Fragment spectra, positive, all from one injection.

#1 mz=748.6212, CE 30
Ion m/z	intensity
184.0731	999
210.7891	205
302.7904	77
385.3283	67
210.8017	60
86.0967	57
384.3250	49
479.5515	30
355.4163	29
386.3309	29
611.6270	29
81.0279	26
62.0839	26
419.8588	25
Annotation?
[M+H]+ of PC O-34:0, C42H86NO7P (rule-based lipid annotation). Eluted at 949 s.
Fragment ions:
86.0967: C5H12N+
184.0731: C5H15NO4P+

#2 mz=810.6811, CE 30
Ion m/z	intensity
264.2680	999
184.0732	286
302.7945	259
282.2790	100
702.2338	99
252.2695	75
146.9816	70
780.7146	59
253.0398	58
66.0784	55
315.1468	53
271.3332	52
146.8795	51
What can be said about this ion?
Fragments are those of a hexosylceramide. Mass fits HexCer 18:1;O2/24:1, C48H91NO8, as [M+H]+. Eluted at 940 s.
Fragment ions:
252.2695: C17H34N+
282.2790: C18H36NO+

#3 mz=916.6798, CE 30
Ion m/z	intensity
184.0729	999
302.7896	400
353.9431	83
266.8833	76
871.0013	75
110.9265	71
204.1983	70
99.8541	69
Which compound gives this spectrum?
PC 46:7, C54H94NO8P, [M+H]+; phosphatidylcholine by its class-specific fragments. Eluted at 945 s.
Fragment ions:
184.0729: C5H15NO4P+

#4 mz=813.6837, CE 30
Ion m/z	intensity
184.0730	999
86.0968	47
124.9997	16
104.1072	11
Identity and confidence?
Lipid SM 42:2;O2 (C47H93N2O6P, [M+H]+); chains and positions are not fixed. Eluted at 950 s.
Fragment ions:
86.0968: C5H12N+
184.0730: C5H15NO4P+

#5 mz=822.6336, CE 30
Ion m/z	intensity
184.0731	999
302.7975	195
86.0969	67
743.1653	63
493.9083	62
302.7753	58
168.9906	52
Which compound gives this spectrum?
Level 3: PC O-40:5 | C48H88NO7P | [M+H]+. Eluted at 945 s.
Fragment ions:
86.0969: C5H12N+
168.9906: C3H6O6P+
184.0731: C5H15NO4P+

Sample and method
Acquired on: Thermo Q Exactive HF-X Orbitrap
Study design: Hep3B liver cells expressing wild type or I148M mutant PNPLA3 were grown with or without oleic acid to study effects on the cellular lipidome. The design crosses genotype with oleic acid supplementation, with three biological replicates and technical injections each.
Run type: pooled QC
Method: data-dependent MS2, positive mode
Sample metadata: chromatography: Reversed phase; Thermo Accucore C30 (150 x 2.1mm,2.6um); material: Hep3B Cells
Title: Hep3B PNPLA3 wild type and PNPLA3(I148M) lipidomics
